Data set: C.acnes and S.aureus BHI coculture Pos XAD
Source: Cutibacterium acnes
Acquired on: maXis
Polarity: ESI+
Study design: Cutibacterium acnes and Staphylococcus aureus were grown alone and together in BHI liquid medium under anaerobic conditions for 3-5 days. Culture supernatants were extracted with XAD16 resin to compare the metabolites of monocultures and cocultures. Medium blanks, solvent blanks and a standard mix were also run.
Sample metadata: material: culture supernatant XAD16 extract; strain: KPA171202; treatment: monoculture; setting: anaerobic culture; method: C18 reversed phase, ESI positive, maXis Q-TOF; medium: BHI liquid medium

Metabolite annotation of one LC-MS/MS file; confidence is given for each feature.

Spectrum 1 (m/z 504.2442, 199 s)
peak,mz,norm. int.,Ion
1,130.049,7,C5H8NO3+
2,136.075,7,C8H10NO+
3,147.076,33,C5H11N2O3+
4,148.079,2,
5,227.102,9,C10H15N2O4+
6,233.128,23,C13H17N2O2+
7,234.132,3,
8,244.128,100,C10H18N3O4+
9,245.132,12,
10,261.122,6,C14H17N2O3+
11,407.192,4,
Annotation: C24H34N5O7+; most likely C24H33N5O7 as [M+H]+. No structure assigned. Confidence 0.99.
Chance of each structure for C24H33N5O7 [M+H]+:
NC(=O)CCC(NC(=O)C1CCCN1C(=O)C(Cc1ccc(O)cc1)NC(=O)C1CCCN1)C(=O)O (in silico) (23%)
other (77%)

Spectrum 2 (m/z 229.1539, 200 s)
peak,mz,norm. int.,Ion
1,97.971,5,
2,110.072,21,
3,112.068,4,
4,112.086,6,
5,115.054,5,C9H7+
6,116.071,100,C5H10NO2+
7,120.080,7,C8H10N+
8,123.054,5,
9,127.085,4,
10,129.101,12,C6H13N2O+
11,130.069,8,
12,132.079,7,
13,136.951,6,
14,145.084,4,
15,151.088,6,
16,156.073,6,
17,170.057,8,
18,175.117,7,
19,183.148,5,C10H19N2O+ (CH2O2 lost)
20,211.148,5,
21,213.087,4,
22,215.135,4,
Annotation: C11H21N2O3+; most likely C11H20N2O3 as [M+H]+. No structure assigned. Class: Carboxylic acids and derivatives. Confidence 0.91.

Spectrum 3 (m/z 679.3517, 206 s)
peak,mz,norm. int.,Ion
1,110.071,34,C5H8N3+
2,147.077,8,C5H11N2O3+
3,155.091,32,C6H11N4O+
4,175.118,8,C6H15N4O2+
5,186.085,8,
6,244.128,74,C10H18N3O4+
7,245.132,8,
8,248.114,10,C11H14N5O2+
9,249.098,25,C11H13N4O3+
10,266.124,75,C11H16N5O3+
11,267.127,12,
12,299.171,12,
13,305.136,16,
14,323.145,43,
15,324.145,7,
16,373.195,9,
17,408.235,53,
18,409.237,15,
19,436.229,100,C19H30N7O5+
20,437.231,25,
21,457.202,13,
22,679.349,83,C29H47N10O9+ (precursor)
Annotation: C29H47N10O9+; most likely C29H46N10O9 as [M+H]+. No structure assigned. Confidence 0.99.
Chance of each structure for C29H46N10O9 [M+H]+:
CC(C)CC(NC(=O)CNC(=O)C(CCC(N)=O)NC(=O)C(N)Cc1cnc[nH]1)C(=O)N1CCCC1C(=O)NC(CCC(N)=O)C(=O)O (46%)
CCC(C)C(NC(=O)CNC(=O)C(CCC(N)=O)NC(=O)C(N)Cc1cnc[nH]1)C(=O)N1CCCC1C(=O)NC(CCC(N)=O)C(=O)O (in silico) (5%)
other (49%)

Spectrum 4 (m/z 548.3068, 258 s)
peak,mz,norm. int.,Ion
1,116.070,3,
2,120.080,2,
3,129.101,4,
4,136.075,39,C8H10NO+
5,137.079,3,
6,171.076,3,
7,183.148,100,C10H19N2O+
8,184.151,9,
9,189.122,26,C8H17N2O3+
10,190.125,4,
11,197.128,4,
12,211.143,57,C11H19N2O2+
13,212.147,8,
14,217.132,3,
15,229.154,6,C11H21N2O3+
16,233.127,9,C13H17N2O2+
17,235.143,26,C13H19N2O2+
18,236.146,4,
19,261.123,6,C14H17N2O3+
20,263.139,7,C14H19N2O3+
21,286.175,94,C13H24N3O4+
22,287.178,14,
Annotation: Ion formula C27H42N5O7+; adduct and structure open. Confidence 0.99.

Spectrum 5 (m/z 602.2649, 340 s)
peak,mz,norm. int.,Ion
1,116.071,12,C5H10NO2+
2,120.081,3,
3,155.080,2,
4,167.081,11,C8H11N2O2+
5,169.134,3,
6,197.127,3,
7,215.085,5,C17H11+
8,217.133,100,C13H17N2O+
9,218.137,14,
10,227.100,2,
11,229.154,5,C11H21N2O3+
12,243.080,7,C18H11O+
13,245.128,33,C14H17N2O2+
14,246.131,6,
15,257.096,9,C19H13O+
16,263.138,16,C14H19N2O3+
17,264.141,2,
18,340.131,25,C15H22N3O4S+
19,341.136,5,
20,360.191,14,
21,361.198,2,
22,459.204,5,C23H31N4O4S+
Annotation: C29H40N5O7S+; most likely C29H39N5O7S as [M+H]+. No structure assigned. Confidence 0.97.
Chance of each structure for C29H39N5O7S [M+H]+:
CSCCC(NC(=O)C1CCC(=O)N1)C(=O)N1CCCC1C(=O)NC(Cc1ccccc1)C(=O)N1CCCC1C(=O)O (in silico) (22%)
other (78%)

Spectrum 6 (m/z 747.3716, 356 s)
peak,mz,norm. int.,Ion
1,116.070,5,C5H10NO2+
2,136.076,3,
3,211.144,2,
4,229.153,3,
5,231.113,2,
6,233.128,100,C13H17N2O2+
7,234.131,15,
8,261.123,47,C14H17N2O3+
9,262.125,8,
10,279.133,9,C14H19N2O4+
11,344.192,3,
12,346.211,2,
13,372.190,9,C20H26N3O4+
14,376.186,25,C19H26N3O5+
15,377.189,5,
16,441.250,3,
17,469.243,13,C25H33N4O5+
18,470.249,2,
19,604.314,3,
Annotation: C39H51N6O9+; most likely C39H50N6O9 as [M+H]+. No structure assigned. Confidence 0.96.

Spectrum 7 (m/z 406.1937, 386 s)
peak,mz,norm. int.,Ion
1,146.096,2,
2,210.074,4,
3,237.121,8,C10H18N2NaO3+
4,306.145,2,
5,307.125,100,C13H20N2NaO5+ (C5H9NO lost)
6,308.128,12,
7,309.131,2,
8,406.194,53,C18H29N3NaO6+ (precursor)
Annotation: C18H29N3NaO6+; most likely C18H29N3O6 as [M+Na]+. No structure assigned. Confidence 0.99.

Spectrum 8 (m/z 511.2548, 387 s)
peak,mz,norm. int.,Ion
1,130.065,11,C9H8N+
2,167.080,2,
3,227.117,100,C14H15N2O+
4,228.121,17,
5,229.153,8,C11H21N2O3+
6,255.112,88,C15H15N2O2+
7,256.116,14,
8,283.107,18,C16H15N2O3+
9,284.110,3,
Annotation: C27H35N4O6+; most likely C27H34N4O6 as [M+H]+. No structure assigned. Confidence 0.95.

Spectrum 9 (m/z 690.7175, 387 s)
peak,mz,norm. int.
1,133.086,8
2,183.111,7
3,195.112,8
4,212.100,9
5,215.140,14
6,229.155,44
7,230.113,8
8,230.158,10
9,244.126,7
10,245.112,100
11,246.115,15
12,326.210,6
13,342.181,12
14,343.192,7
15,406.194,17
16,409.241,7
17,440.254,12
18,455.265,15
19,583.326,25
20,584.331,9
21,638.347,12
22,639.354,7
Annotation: Not annotated.

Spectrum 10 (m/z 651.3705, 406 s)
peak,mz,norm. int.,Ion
1,130.048,2,
2,147.076,21,C5H11N2O3+
3,177.113,4,
4,183.148,2,
5,184.133,3,
6,211.141,3,
7,227.102,7,C10H15N2O4+
8,229.155,6,
9,230.114,3,
10,244.129,100,
11,245.132,9,
12,246.135,4,
13,309.178,19,
14,310.182,5,
Annotation: Ion formula C31H51N6O9+; adduct and structure open. Confidence 0.95.

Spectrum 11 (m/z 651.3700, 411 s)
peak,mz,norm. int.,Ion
1,147.076,18,C5H11N2O3+
2,212.102,3,
3,227.102,6,
4,229.154,8,C11H21N2O3+
5,244.128,100,C10H18N3O4+
6,245.131,12,
7,309.180,24,C16H25N2O4+
8,310.184,4,
Annotation: Ion formula C31H51N6O9+; adduct and structure open. Confidence 0.95.

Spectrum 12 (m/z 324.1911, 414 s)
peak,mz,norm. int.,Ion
1,130.051,4,
2,137.069,14,
3,138.077,4,
4,147.074,6,
5,150.082,5,
6,151.086,6,C8H11N2O+
7,151.123,17,C9H15N2+
8,165.068,4,
9,166.112,2,
10,169.132,5,C9H17N2O+
11,178.073,11,C9H10N2O2+•
12,179.117,100,C10H15N2O+
13,180.120,10,
14,181.134,4,
15,184.132,4,
16,207.112,44,C11H15N2O2+
17,208.115,7,
18,227.102,3,
19,244.130,6,
20,278.185,4,C15H24N3O2+ (CH2O2 lost)
21,279.188,3,
22,324.189,39,C16H26N3O4+ (precursor)
Annotation: C16H26N3O4+; most likely C16H25N3O4 as [M+H]+. No structure assigned. Confidence 0.96.

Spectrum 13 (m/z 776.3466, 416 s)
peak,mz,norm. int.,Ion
1,136.075,15,C8H10NO+
2,159.076,14,C6H11N2O3+
3,197.128,8,C10H17N2O2+
4,203.102,100,C8H15N2O4+
5,204.105,11,
6,213.121,3,
7,225.122,16,C11H17N2O3+
8,229.156,5,
9,233.128,3,
10,261.120,4,
11,294.143,4,
12,340.148,12,C15H22N3O6+
13,365.182,6,
14,366.164,18,C17H24N3O6+
15,367.169,6,
16,383.192,25,C17H27N4O6+
17,384.194,5,
18,411.187,80,
19,412.191,17,
20,546.254,7,
21,574.252,9,C32H36N3O7+
22,575.251,3,
Annotation: C35H50N7O13+; most likely C35H49N7O13 as [M+H]+. No structure assigned. Confidence 0.94.
Chance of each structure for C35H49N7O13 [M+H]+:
CC(C)CC(NC(=O)C1CCC(=O)N1)C(=O)NC(CC(=O)O)C(=O)NC(C)C(=O)NC(Cc1ccc(O)cc1)C(=O)N1CCCC1C(=O)NC(CO)C(=O)O (in silico) (10%)
other (90%)

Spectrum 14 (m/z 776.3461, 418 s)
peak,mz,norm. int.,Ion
1,136.075,16,C8H10NO+
2,159.076,16,C6H11N2O3+
3,187.070,3,
4,197.127,8,C10H17N2O2+
5,203.102,100,C8H15N2O4+
6,204.104,9,
7,225.124,13,
8,261.123,3,
9,294.145,4,
10,340.149,12,C15H22N3O6+
11,341.153,3,
12,365.183,6,
13,366.166,19,C18H20N7O2+
14,367.167,4,
15,383.192,27,C17H27N4O6+
16,384.194,5,
17,411.186,79,
18,412.190,16,
19,413.190,2,
20,546.255,6,
21,574.250,8,
22,575.254,2,
Annotation: C35H50N7O13+; most likely C35H49N7O13 as [M+H]+. No structure assigned. Confidence 0.95.
Chance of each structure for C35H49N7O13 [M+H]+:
CC(C)CC(NC(=O)C1CCC(=O)N1)C(=O)NC(CC(=O)O)C(=O)NC(C)C(=O)NC(Cc1ccc(O)cc1)C(=O)N1CCCC1C(=O)NC(CO)C(=O)O (in silico) (10%)
other (90%)

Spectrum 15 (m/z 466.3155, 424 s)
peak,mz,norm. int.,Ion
1,147.116,19,C11H15+
2,157.101,16,C12H13+
3,158.081,18,C7H12NO3+ (*C(C)CCC(=O)NCC(=O)O)
4,159.116,44,C12H15+
5,161.131,36,C12H17+
6,173.132,17,C13H17+
7,177.125,17,
8,185.132,22,C14H17+
9,187.147,18,C14H19+
10,199.146,35,
11,209.129,19,
12,211.149,15,
13,213.161,18,
14,227.143,15,C16H19O+
15,309.255,17,
16,319.241,68,C24H31+
17,337.251,100,C24H33O+
18,338.256,29,
19,355.262,52,C24H35O2+
20,412.282,51,C26H38NO3+ (3 H2O lost)
21,413.283,15,
22,430.293,45,C26H40NO4+ (2 H2O lost)
Annotation: Neutral formula C26H43NO6 ([M+H]+); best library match glycohyocholic acid, SMILES CC(CCC(=O)NCC(=O)O)C1CCC2C3C(O)C(O)C4CC(O)CCC4(C)C3CCC12C.

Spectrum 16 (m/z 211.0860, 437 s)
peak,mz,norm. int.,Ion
1,115.053,2,
2,140.050,2,
3,142.069,2,
4,154.073,3,
5,166.066,2,
6,167.061,6,C11H7N2+ (C2H4O lost)
7,168.067,3,
8,169.076,66,C11H9N2+ (C2H2O lost)
9,170.079,10,
10,185.067,6,
11,192.067,3,
12,193.075,76,C13H9N2+ (H2O lost)
13,194.075,11,
14,211.086,100,C13H11N2O+ (precursor)
Annotation: Neutral formula C13H10N2O ([M+H]+); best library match 1-acetyl beta carboline, SMILES CC(=O)c1nccc2c1[nH]c1ccccc12.

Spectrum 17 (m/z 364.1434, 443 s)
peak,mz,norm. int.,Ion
1,219.091,100,C15H11N2+
2,220.095,15,
3,247.086,87,C16H11N2O+
4,248.089,13,
5,336.148,46,C23H18N3+ (CO lost)
6,337.152,11,
Annotation: C24H18N3O+; most likely C24H17N3O as [M+H]+. No structure assigned. Confidence 0.99.
Chance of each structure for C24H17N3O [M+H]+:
Trisindoline, O=C1Nc2ccccc2C1(c1c[nH]c2ccccc12)c1c[nH]c2ccccc12 (30%)
3,3-bis(1H-indol-2-yl)-1H-indol-2-one, O=C1Nc2ccccc2C1(c1cc2ccccc2[nH]1)c1cc2ccccc2[nH]1 (10%)
O=C1Nc2ccccc2C1(c1cc2ccccc2[nH]1)c1c[nH]c2ccccc12 (in silico) (3%)
other (57%)

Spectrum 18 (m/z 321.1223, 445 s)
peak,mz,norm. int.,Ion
1,130.066,8,
2,158.059,14,C10H8NO+
3,191.156,4,
4,217.087,5,
5,218.095,25,C16H12N+
6,232.098,41,C16H12N2+•
7,233.107,8,C16H13N2+ (C3H4O3 lost)
8,243.093,10,
9,244.097,4,
10,245.106,100,C17H13N2+ (C2H4O3 lost)
11,246.112,45,
12,247.084,4,
13,247.120,7,
14,257.106,56,C18H13N2+ (CH2O2 + H2O lost)
15,258.104,11,
16,259.123,8,C18H15N2+ (CH2O3 lost)
17,273.097,4,
18,275.117,17,C18H15N2O+ (CH2O2 lost)
19,285.099,7,
20,303.111,5,C19H15N2O2+ (H2O lost)
21,304.108,4,
22,321.124,17,C19H17N2O3+ (precursor)
Annotation: C19H17N2O3+; most likely C19H16N2O3 as [M+H]+. No structure assigned. Confidence 0.98.
Chance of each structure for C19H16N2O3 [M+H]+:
O=C(O)C(O)Cc1c(-c2c[nH]c3ccccc23)[nH]c2ccccc12 (in silico) (15%)
O=C(O)C(O)C(c1c[nH]c2ccccc12)c1c[nH]c2ccccc12 (in silico) (5%)
other (80%)

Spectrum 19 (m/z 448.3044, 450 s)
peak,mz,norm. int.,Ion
1,133.065,48,
2,133.101,26,C10H13+
3,145.101,16,C11H13+
4,158.080,23,C7H12NO3+
5,159.116,74,C12H15+
6,161.132,31,C12H17+
7,173.132,30,C13H17+
8,185.132,25,C14H17+
9,193.100,15,C15H13+
10,199.147,32,C15H19+
11,211.147,15,C16H19+
12,213.163,31,C16H21+
13,215.144,16,
14,215.180,24,
15,319.244,23,
16,337.251,100,C24H33O+
17,338.255,21,
18,355.261,66,C24H35O2+ (C2H7NO3 lost)
19,356.262,20,
20,412.283,41,C26H38NO3+ (2 H2O lost)
21,430.295,44,
22,431.295,15,
Annotation: Ion formula C26H42NO5+; adduct and structure open. Confidence 1.00.

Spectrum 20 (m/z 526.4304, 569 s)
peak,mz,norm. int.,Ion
1,133.085,100,
2,134.089,10,
3,151.095,3,
4,177.111,55,
5,178.116,9,
6,195.120,8,
7,221.137,11,
8,239.148,19,C10H23O6+
9,265.165,2,
10,283.173,13,C12H27O7+
11,284.177,3,
12,327.200,71,C14H31O8+
13,328.204,12,
Annotation: C27H60NO8+; most likely C27H56O8 as [M+NH4]+. No structure assigned. Confidence 0.97.
Chance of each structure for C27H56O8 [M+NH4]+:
CCCCCCCCCCCCCOCCOCCOCCOCCOCCOCCOCCO (17%)
CCCCCCCCCCCC(C)OCCOCCOCCOCCOCCOCCOCCO (in silico) (9%)
other (74%)

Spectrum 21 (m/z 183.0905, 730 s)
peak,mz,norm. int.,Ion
1,100.037,6,
2,110.056,4,
3,115.054,11,C9H7+ (C3H4N2 lost)
4,120.084,5,
5,142.065,14,C10H8N+ (C2H3N lost)
6,167.056,5,
7,168.068,7,C11H8N2+•
8,183.092,100,C12H11N2+ (precursor)
Annotation: Ion formula C12H11N2+; adduct and structure open. Confidence 1.00.
